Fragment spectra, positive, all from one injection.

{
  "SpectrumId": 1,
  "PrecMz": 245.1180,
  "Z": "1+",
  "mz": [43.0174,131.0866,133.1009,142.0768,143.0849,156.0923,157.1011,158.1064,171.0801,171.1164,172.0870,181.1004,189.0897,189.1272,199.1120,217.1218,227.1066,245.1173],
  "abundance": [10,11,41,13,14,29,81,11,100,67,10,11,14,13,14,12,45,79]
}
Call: The ion is C15H17O3+. Eluted at 178 s.
Peak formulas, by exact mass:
  245.1173 C15H17O3+ (precursor)
  227.1066 C15H15O2+ loss of H2O
  217.1218 C14H17O2+ loss of CO
  199.1120 C14H15O+ loss of CH2O2
  189.1272 C13H17O+ loss of C2O2
  189.0897 C12H13O2+ loss of C3H4O
  181.1004 C14H13+ loss of CH2O2 + H2O
  172.0870 C12H12O+•
  171.1164 C13H15+ loss of C2H2O3
  171.0801 C12H11O+ loss of C3H6O2
  157.1011 C12H13+ loss of C3H4O3
  156.0923 C12H12+•
  143.0849 C11H11+
  142.0768 C11H10+•
  133.1009 C10H13+
  43.0174 C2H3O+

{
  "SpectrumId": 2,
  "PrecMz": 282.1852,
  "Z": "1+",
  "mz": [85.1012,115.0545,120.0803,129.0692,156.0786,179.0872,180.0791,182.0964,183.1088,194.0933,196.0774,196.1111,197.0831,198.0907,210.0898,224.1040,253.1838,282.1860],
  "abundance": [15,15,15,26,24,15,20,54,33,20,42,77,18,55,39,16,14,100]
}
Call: Likely formula C19H23NO ([M+H]+, ion C19H24NO+). Eluted at 128 s.
Peak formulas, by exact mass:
  282.1860 C19H24NO+ (precursor)
  210.0898 C14H12NO+ loss of C5H12
  198.0907 C13H12NO+ loss of C6H12
  196.1111 C14H14N+ loss of C5H10O
  182.0964 C13H12N+
  180.0791 C13H10N+
  129.0692 C10H9+
  120.0803 C8H10N+
  115.0545 C9H7+
  85.1012 C6H13+

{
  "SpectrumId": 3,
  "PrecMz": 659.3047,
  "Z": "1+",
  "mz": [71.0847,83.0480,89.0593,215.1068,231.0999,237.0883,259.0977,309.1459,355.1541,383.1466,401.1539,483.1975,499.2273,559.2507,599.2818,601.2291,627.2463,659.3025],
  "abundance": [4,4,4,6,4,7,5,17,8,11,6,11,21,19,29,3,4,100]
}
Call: Likely formula C33H48O12 ([M+Na]+, ion C33H48NaO12+). Eluted at 230 s.
Peak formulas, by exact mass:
  659.3025 C33H48NaO12+ (precursor)
  483.1975 C25H32NaO8+
  401.1539 C20H26NaO7+
  355.1541 C21H23O5+
  237.0883 C14H14NaO2+
  215.1068 C14H15O2+
  89.0593 C4H9O2+
  83.0480 C5H7O+
  71.0847 C5H11+
Structure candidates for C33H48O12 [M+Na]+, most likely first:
  CC=C(C)C(=O)OC1C(C)=C2C(C1OC(=O)CCCCCCC)C(C)(OC(C)=O)CC(OC(=O)CC)C1(O)C2OC(=O)C1(C)O: 0.07
  CC=C(C)C(=O)OC1C(C)=C2C(C1OC(=O)CCCCC)C(C)(OC(C)=O)CC(OC(=O)C(C)CC)C1(O)C2OC(=O)C1(C)O (in silico): 0.07
  CC=C(C)C(=O)OC1C(C)=C2C(C1OC(=O)CCCCC)C(C)(OC(C)=O)CC(OC(=O)CCC)C1(O)C2OC2OCOC21C: 0.04
  none of these: 0.82

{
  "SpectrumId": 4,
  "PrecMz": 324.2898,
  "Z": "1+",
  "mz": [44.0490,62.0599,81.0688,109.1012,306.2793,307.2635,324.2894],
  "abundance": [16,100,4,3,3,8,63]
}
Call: N-acylethanolamine; NAE 18:2; C20H37NO2; [M+H]+. Eluted at 208 s.
Peak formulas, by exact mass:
  324.2894 C20H38NO2+ (precursor)
  307.2635 C20H35O2+ loss of NH3
  62.0599 C2H8NO+
  44.0490 C2H6N+

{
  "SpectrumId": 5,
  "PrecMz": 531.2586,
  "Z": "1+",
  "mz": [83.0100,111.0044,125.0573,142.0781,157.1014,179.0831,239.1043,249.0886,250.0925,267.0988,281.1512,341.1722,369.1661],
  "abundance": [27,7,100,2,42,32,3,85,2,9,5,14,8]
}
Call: Not annotated. Eluted at 182 s.

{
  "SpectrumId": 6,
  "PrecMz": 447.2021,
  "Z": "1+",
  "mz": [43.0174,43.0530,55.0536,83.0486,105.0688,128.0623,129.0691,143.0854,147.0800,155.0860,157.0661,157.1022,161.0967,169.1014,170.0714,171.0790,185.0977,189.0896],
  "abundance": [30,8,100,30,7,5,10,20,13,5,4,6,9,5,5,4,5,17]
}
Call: Likely formula C24H30O8 ([M+H]+, ion C24H31O8+). Eluted at 188 s.
Peak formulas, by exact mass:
  189.0896 C12H13O2+
  171.0790 C12H11O+
  169.1014 C13H13+
  155.0860 C12H11+
  147.0800 C10H11O+
  143.0854 C11H11+
  129.0691 C10H9+
  105.0688 C8H9+
  83.0486 C5H7O+
  55.0536 C4H7+
  43.0530 C3H7+
  43.0174 C2H3O+

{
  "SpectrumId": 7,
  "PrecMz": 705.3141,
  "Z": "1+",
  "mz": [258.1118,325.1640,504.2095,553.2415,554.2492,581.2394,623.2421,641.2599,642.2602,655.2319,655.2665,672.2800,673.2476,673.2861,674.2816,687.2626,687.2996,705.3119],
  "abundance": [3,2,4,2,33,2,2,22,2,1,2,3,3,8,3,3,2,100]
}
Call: No annotation. Eluted at 157 s.

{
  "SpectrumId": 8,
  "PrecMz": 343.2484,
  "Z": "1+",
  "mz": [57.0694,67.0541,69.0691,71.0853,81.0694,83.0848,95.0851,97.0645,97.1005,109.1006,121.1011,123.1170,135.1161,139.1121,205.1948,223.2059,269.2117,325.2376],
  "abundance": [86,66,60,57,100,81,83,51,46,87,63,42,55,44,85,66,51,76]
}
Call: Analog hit: MG 16:1 | [M+H-H2O]+ | delta +31.9898 | +O2. That gives C19H35O5+. Suggests two more oxygens. The link is tentative. Eluted at 225 s.
Peak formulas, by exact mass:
  269.2117 C16H29O3+ loss of C3H6O2
  139.1121 C9H15O+
  135.1161 C10H15+
  123.1170 C9H15+
  121.1011 C9H13+
  109.1006 C8H13+
  97.1005 C7H13+
  97.0645 C6H9O+
  95.0851 C7H11+
  83.0848 C6H11+
  81.0694 C6H9+
  71.0853 C5H11+
  69.0691 C5H9+
  67.0541 C5H7+
  57.0694 C4H9+

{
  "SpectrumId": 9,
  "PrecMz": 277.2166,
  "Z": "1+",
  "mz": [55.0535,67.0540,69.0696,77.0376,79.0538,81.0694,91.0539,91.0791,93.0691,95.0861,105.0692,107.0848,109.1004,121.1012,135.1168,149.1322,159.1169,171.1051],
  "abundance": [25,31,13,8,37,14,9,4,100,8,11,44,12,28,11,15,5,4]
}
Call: C18H30O3, seen as [M+H-H2O]+: FA 18:3;O. Only the carbons, unsaturation and extra oxygens of the chain are known. Eluted at 159 s.
Peak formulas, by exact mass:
  159.1169 C12H15+
  149.1322 C11H17+
  135.1168 C10H15+
  121.1012 C9H13+
  109.1004 C8H13+
  107.0848 C8H11+
  105.0692 C8H9+
  95.0861 C7H11+
  93.0691 C7H9+
  91.0539 C7H7+
  81.0694 C6H9+
  79.0538 C6H7+
  69.0696 C5H9+
  67.0540 C5H7+
  55.0535 C4H7+

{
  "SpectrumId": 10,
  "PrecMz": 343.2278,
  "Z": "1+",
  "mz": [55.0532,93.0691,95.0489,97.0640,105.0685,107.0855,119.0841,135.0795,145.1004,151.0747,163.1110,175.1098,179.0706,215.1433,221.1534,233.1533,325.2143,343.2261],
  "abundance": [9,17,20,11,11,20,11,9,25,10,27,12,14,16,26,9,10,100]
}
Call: The ion is C22H31O3+. Eluted at 144 s.
Peak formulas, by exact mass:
  343.2261 C22H31O3+ (precursor)
  325.2143 C22H29O2+ loss of H2O
  233.1533 C15H21O2+
  221.1534 C14H21O2+
  215.1433 C15H19O+
  179.0706 C10H11O3+
  175.1098 C12H15O+
  163.1110 C11H15O+
  151.0747 C9H11O2+
  145.1004 C11H13+
  135.0795 C9H11O+
  119.0841 C9H11+
  107.0855 C8H11+
  105.0685 C8H9+
  97.0640 C6H9O+
  95.0489 C6H7O+
  93.0691 C7H9+
  55.0532 C4H7+

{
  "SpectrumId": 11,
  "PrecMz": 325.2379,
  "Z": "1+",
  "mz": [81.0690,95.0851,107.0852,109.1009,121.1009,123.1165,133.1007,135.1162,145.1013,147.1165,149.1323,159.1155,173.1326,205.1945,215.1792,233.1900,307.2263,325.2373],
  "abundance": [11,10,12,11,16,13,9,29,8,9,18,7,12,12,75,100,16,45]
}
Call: The ion is C19H33O4+. Eluted at 122 s.
Peak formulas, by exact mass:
  325.2373 C19H33O4+ (precursor)
  307.2263 C19H31O3+ loss of H2O
  233.1900 C16H25O+ loss of C3H8O3
  215.1792 C16H23+
  205.1945 C15H25+
  173.1326 C13H17+
  159.1155 C12H15+
  149.1323 C11H17+
  147.1165 C11H15+
  145.1013 C11H13+
  135.1162 C10H15+
  133.1007 C10H13+
  123.1165 C9H15+
  121.1009 C9H13+
  109.1009 C8H13+
  107.0852 C8H11+
  95.0851 C7H11+
  81.0690 C6H9+

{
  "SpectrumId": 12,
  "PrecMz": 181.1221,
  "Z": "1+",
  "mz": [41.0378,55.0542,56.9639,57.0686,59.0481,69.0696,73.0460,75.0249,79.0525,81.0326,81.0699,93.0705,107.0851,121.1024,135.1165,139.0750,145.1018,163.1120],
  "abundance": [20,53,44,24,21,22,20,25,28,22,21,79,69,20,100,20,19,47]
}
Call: Likely formula C11H16O2 ([M+H]+, ion C11H17O2+). Eluted at 116 s.
Peak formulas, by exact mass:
  163.1120 C11H15O+ loss of H2O
  145.1018 C11H13+ loss of 2 H2O
  139.0750 C8H11O2+ loss of C3H6
  135.1165 C10H15+ loss of CH2O2
  107.0851 C8H11+ loss of C3H6O2
  93.0705 C7H9+ loss of C4H8O2
  81.0699 C6H9+
  81.0326 C5H5O+
  69.0696 C5H9+
  59.0481 C3H7O+
  57.0686 C4H9+
  55.0542 C4H7+
  41.0378 C3H5+
Structure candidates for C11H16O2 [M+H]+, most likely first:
  Dihydroactinidiolide, CC1(C)CCCC2(C)OC(=O)C=C12: 0.46
  2-(3,3-dimethyl-2-bicyclo[2.2.1]heptanylidene)acetic acid, CC1(C)C(=CC(=O)O)C2CCC1C2: 0.04
  5-[(E)-but-2-en-2-yl]-3-propan-2-ylideneoxolan-2-one, CC=C(C)C1CC(=C(C)C)C(=O)O1: 0.03
  none of these: 0.47

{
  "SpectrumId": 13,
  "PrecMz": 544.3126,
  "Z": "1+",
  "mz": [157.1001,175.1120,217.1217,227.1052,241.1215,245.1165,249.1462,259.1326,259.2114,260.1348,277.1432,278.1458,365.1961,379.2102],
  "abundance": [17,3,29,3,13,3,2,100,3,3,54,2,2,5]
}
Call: Likely formula C27H42O10 ([M+NH4]+, ion C27H46NO10+). Eluted at 176 s.
Peak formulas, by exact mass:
  379.2102 C21H31O6+
  277.1432 C16H21O4+
  259.1326 C16H19O3+
  241.1215 C16H17O2+
  217.1217 C14H17O2+
  157.1001 C12H13+

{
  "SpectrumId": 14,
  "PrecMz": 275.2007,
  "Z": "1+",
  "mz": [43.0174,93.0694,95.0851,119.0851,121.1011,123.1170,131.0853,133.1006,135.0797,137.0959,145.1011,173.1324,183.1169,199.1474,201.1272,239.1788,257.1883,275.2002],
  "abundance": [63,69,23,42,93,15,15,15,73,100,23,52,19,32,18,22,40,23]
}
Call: The ion is C18H27O2+. Likely class: Prenol lipids. Eluted at 126 s.
Peak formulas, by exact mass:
  275.2002 C18H27O2+ (precursor)
  257.1883 C18H25O+ loss of H2O
  239.1788 C18H23+ loss of 2 H2O
  201.1272 C14H17O+ loss of C4H10O
  199.1474 C15H19+ loss of C3H8O2
  173.1324 C13H17+
  145.1011 C11H13+
  137.0959 C9H13O+
  135.0797 C9H11O+
  133.1006 C10H13+
  131.0853 C10H11+
  123.1170 C9H15+
  121.1011 C9H13+
  119.0851 C9H11+
  95.0851 C7H11+
  93.0694 C7H9+
  43.0174 C2H3O+

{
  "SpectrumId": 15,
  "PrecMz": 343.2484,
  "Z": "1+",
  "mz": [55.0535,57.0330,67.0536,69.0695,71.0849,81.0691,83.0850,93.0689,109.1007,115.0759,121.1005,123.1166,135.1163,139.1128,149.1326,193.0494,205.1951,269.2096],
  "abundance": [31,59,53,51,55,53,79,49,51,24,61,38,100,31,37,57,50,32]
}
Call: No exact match. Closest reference: MG 16:1 ([M+H-H2O]+ 311.2581), shifted by +31.9898 (+O2). Ion formula C19H35O5+. The formula is firmer than the structure. Eluted at 127 s.
Peak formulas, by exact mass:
  269.2096 C16H29O3+ loss of C3H6O2
  149.1326 C11H17+
  135.1163 C10H15+
  123.1166 C9H15+
  121.1005 C9H13+
  115.0759 C6H11O2+
  109.1007 C8H13+
  93.0689 C7H9+
  83.0850 C6H11+
  81.0691 C6H9+
  71.0849 C5H11+
  69.0695 C5H9+
  67.0536 C5H7+
  57.0330 C3H5O+
  55.0535 C4H7+

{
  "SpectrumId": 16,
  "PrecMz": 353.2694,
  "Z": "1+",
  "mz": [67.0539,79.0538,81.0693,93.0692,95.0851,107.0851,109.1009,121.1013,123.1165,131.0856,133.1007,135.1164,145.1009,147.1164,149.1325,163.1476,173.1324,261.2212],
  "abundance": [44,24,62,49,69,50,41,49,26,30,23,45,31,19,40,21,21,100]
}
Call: Likely formula C21H36O4 ([M+H]+, ion C21H37O4+). Eluted at 122 s.
Peak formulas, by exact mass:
  261.2212 C18H29O+ loss of C3H8O3
  173.1324 C13H17+
  163.1476 C12H19+
  149.1325 C11H17+
  147.1164 C11H15+
  145.1009 C11H13+
  135.1164 C10H15+
  133.1007 C10H13+
  131.0856 C10H11+
  123.1165 C9H15+
  121.1013 C9H13+
  109.1009 C8H13+
  107.0851 C8H11+
  95.0851 C7H11+
  93.0692 C7H9+
  81.0693 C6H9+
  79.0538 C6H7+
  67.0539 C5H7+

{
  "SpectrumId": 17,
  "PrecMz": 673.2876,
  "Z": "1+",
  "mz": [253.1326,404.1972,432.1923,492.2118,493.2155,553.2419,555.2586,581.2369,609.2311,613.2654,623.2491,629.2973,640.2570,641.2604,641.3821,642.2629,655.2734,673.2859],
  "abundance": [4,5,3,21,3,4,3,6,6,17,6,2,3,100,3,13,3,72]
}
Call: Likely formula C36H40N4O9 ([M+H]+, ion C36H41N4O9+). Eluted at 198 s.
Peak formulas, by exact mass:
  673.2859 C36H41N4O9+ (precursor)
  641.2604 C35H37N4O8+ loss of CH4O
  623.2491 C35H35N4O7+ loss of CH6O2
  613.2654 C34H37N4O7+ loss of C2H4O2
  609.2311 C34H33N4O7+ loss of C2H8O2
  581.2369 C33H33N4O6+ loss of C3H8O3

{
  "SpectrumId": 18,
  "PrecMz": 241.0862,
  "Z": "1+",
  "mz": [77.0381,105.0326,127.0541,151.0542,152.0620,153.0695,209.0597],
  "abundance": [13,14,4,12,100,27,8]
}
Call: [M+H]+, C15H12O3, COC(=O)c1ccccc1C(=O)c1ccccc1, Methyl 2-benzoylbenzoate [level 2]. Eluted at 132 s.
Peak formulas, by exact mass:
  209.0597 C14H9O2+ loss of CH4O
  153.0695 C12H9+ loss of C3H4O3
  152.0620 C12H8+•
  151.0542 C12H7+ loss of C3H6O3
  127.0541 C10H7+
  105.0326 C7H5O+ benzoyl
  77.0381 C6H5+ phenyl

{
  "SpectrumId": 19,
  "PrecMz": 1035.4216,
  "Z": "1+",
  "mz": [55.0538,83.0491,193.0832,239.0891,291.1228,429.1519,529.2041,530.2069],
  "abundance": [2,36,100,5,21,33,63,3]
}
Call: The ion is C52H68NaO20+. Eluted at 200 s.
Peak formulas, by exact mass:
  291.1228 C16H19O5+
  193.0832 C9H14NaO3+
  83.0491 C5H7O+

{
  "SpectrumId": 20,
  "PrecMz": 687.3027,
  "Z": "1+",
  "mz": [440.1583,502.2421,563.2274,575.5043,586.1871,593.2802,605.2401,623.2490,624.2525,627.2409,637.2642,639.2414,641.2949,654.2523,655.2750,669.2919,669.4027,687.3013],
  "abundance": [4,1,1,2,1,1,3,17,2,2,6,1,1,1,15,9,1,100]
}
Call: Likely formula C37H42N4O9 ([M+H]+, ion C37H43N4O9+). Likely class: Tetrapyrroles and derivatives. Eluted at 196 s.
Peak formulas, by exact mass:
  687.3013 C37H43N4O9+ (precursor)
  669.2919 C37H41N4O8+ loss of H2O
  655.2750 C36H39N4O8+ loss of CH4O
  641.2949 C36H41N4O7+ loss of CH2O2
  639.2414 C35H35N4O8+ loss of C2H8O
  637.2642 C36H37N4O7+ loss of CH6O2
  627.2409 C34H35N4O8+ loss of C3H8O
  623.2490 C35H35N4O7+ loss of C2H8O2
  605.2401 C35H33N4O6+ loss of C2H10O3
  593.2802 C33H41N2O8+ loss of C4H2N2O
  563.2274 C32H35O9+
  502.2421 C27H36NO8+
  440.1583 C26H22N3O4+

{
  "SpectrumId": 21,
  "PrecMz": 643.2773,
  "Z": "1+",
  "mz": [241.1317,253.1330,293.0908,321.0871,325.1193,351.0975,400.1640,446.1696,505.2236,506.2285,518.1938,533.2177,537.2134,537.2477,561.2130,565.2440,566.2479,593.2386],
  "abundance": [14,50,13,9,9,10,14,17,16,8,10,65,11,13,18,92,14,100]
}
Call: Likely formula C35H38N4O8 ([M+H]+, ion C35H39N4O8+). Likely class: Tetrapyrroles and derivatives. Eluted at 149 s.
Peak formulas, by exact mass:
  593.2386 C34H33N4O6+ loss of CH6O2
  565.2440 C33H33N4O5+ loss of C2H6O3
  561.2130 C33H29N4O5+ loss of C2H10O3
  537.2134 C31H29N4O5+
  446.1696 C25H24N3O5+
  400.1640 C24H22N3O3+
  351.0975 C19H15N2O5+
  321.0871 C18H13N2O4+
  293.0908 C17H13N2O3+
  253.1330 C16H17N2O+
  241.1317 C15H17N2O+

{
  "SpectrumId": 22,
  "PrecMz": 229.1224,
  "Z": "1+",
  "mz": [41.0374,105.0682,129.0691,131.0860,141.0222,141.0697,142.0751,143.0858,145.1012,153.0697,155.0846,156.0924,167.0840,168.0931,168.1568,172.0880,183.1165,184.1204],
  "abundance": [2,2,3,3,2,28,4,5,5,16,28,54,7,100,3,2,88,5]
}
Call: The ion is C15H17O2+. Eluted at 204 s.
Peak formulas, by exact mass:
  183.1165 C14H15+ loss of CH2O2
  168.0931 C13H12+•
  167.0840 C13H11+ loss of C2H6O2
  156.0924 C12H12+•
  155.0846 C12H11+ loss of C3H6O2
  153.0697 C12H9+ loss of C3H8O2
  145.1012 C11H13+ loss of C4H4O2
  143.0858 C11H11+ loss of C4H6O2
  141.0697 C11H9+ loss of C4H8O2

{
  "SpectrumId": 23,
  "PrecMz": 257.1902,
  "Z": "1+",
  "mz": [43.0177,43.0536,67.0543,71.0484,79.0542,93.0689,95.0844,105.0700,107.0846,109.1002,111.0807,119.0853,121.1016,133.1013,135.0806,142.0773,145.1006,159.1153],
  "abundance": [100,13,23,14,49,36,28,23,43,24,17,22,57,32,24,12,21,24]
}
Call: Ion formula probably C18H25O+. Eluted at 125 s.
Peak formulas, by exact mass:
  159.1153 C12H15+ loss of C6H10O
  145.1006 C11H13+
  142.0773 C11H10+•
  135.0806 C9H11O+
  133.1013 C10H13+
  121.1016 C9H13+
  119.0853 C9H11+
  111.0807 C7H11O+
  109.1002 C8H13+
  107.0846 C8H11+
  105.0700 C8H9+
  95.0844 C7H11+
  93.0689 C7H9+
  79.0542 C6H7+
  71.0484 C4H7O+
  67.0543 C5H7+
  43.0536 C3H7+
  43.0177 C2H3O+

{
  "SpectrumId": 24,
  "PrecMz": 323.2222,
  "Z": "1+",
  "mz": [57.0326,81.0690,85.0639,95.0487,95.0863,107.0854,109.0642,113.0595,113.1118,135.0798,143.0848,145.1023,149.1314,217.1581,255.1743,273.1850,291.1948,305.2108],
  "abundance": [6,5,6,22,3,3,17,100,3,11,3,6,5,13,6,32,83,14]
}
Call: The ion is C19H31O4+. Eluted at 154 s.
Peak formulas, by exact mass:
  305.2108 C19H29O3+ loss of H2O
  291.1948 C18H27O3+ loss of CH4O
  273.1850 C18H25O2+ loss of CH6O2
  255.1743 C18H23O+ loss of CH8O3
  217.1581 C15H21O+
  149.1314 C11H17+
  135.0798 C9H11O+
  113.0595 C6H9O2+
  109.0642 C7H9O+
  95.0487 C6H7O+
  85.0639 C5H9O+
  81.0690 C6H9+
  57.0326 C3H5O+

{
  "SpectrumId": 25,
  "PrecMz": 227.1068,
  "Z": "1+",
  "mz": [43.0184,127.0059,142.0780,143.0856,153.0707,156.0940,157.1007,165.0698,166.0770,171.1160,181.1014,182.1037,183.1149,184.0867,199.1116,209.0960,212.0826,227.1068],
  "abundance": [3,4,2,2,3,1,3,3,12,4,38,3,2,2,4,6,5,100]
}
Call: The ion is C15H15O2+. Eluted at 166 s.
Peak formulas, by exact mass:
  227.1068 C15H15O2+ (precursor)
  212.0826 C14H12O2+•
  209.0960 C15H13O+ loss of H2O
  199.1116 C14H15O+ loss of CO
  183.1149 C14H15+ loss of CO2
  181.1014 C14H13+ loss of CH2O2
  171.1160 C13H15+ loss of C2O2
  166.0770 C13H10+•
  165.0698 C13H9+ loss of C2H6O2
  157.1007 C12H13+ loss of C3H2O2
  143.0856 C11H11+ loss of C4H4O2
  43.0184 C2H3O+

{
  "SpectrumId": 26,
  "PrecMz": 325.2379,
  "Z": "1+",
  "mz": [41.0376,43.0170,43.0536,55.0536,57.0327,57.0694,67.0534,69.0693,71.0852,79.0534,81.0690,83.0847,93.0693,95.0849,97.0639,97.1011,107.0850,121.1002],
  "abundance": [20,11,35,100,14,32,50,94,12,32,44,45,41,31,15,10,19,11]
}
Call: The ion is C19H33O4+. Eluted at 226 s.
Peak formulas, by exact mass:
  121.1002 C9H13+
  107.0850 C8H11+
  97.1011 C7H13+
  97.0639 C6H9O+
  95.0849 C7H11+
  93.0693 C7H9+
  83.0847 C6H11+
  81.0690 C6H9+
  79.0534 C6H7+
  71.0852 C5H11+
  69.0693 C5H9+
  67.0534 C5H7+
  57.0694 C4H9+
  57.0327 C3H5O+
  55.0536 C4H7+
  43.0536 C3H7+
  43.0170 C2H3O+
  41.0376 C3H5+

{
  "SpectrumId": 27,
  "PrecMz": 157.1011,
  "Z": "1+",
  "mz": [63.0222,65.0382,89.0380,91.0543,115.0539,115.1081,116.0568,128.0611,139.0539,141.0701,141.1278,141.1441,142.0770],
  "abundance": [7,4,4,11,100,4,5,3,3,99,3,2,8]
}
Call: The ion is C12H13+. Eluted at 165 s.
Peak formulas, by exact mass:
  141.0701 C11H9+ loss of CH4
  115.0539 C9H7+ loss of C3H6
  91.0543 C7H7+ loss of C5H6
  65.0382 C5H5+ loss of C7H8
  63.0222 C5H3+ loss of C7H10

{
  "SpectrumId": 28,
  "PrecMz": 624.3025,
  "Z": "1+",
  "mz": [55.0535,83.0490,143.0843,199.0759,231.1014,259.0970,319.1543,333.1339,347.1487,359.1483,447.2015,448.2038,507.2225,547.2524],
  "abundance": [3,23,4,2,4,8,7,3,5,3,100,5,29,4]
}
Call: Likely formula C31H42O12 ([M+NH4]+, ion C31H46NO12+). Likely class: Carboxylic acids and derivatives. Eluted at 186 s.
Peak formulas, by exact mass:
  507.2225 C26H35O10+
  447.2015 C24H31O8+
  347.1487 C19H23O6+
  319.1543 C18H23O5+
  259.0970 C15H15O4+
  231.1014 C14H15O3+
  143.0843 C11H11+
  83.0490 C5H7O+
Structure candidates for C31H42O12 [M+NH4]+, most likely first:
  CC=C(C)C(=O)OC1C(C)=C2C(C1OC(=O)C(C)=CC)C(C)(OC(C)=O)CC(OC(=O)CCC)C1(O)C2OC(=O)C1(C)O: 0.19
  CC=C(C)C(=O)OC1C(C)=C2C(C1OC(=O)C=C(C)C)C(C)(OC(C)=O)CC(OC(=O)CCC)C1(O)C2OC(=O)C1(C)O (in silico): 0.06
  none of these: 0.75

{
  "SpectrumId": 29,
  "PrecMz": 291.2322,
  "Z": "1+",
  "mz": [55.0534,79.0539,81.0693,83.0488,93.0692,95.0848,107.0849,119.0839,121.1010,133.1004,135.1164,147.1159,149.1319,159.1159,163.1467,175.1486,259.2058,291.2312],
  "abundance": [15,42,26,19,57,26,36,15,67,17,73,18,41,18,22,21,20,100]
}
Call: The ion is C19H31O2+. Eluted at 222 s.
Peak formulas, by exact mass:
  291.2312 C19H31O2+ (precursor)
  259.2058 C18H27O+ loss of CH4O
  175.1486 C13H19+
  163.1467 C12H19+
  159.1159 C12H15+
  149.1319 C11H17+
  147.1159 C11H15+
  135.1164 C10H15+
  133.1004 C10H13+
  121.1010 C9H13+
  119.0839 C9H11+
  107.0849 C8H11+
  95.0848 C7H11+
  93.0692 C7H9+
  83.0488 C5H7O+
  81.0693 C6H9+
  79.0539 C6H7+
  55.0534 C4H7+

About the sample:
Source: Thapsia garganica
Preparation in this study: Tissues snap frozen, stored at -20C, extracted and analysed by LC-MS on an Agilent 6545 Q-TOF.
Dataset: Thapsia Chemical Defense
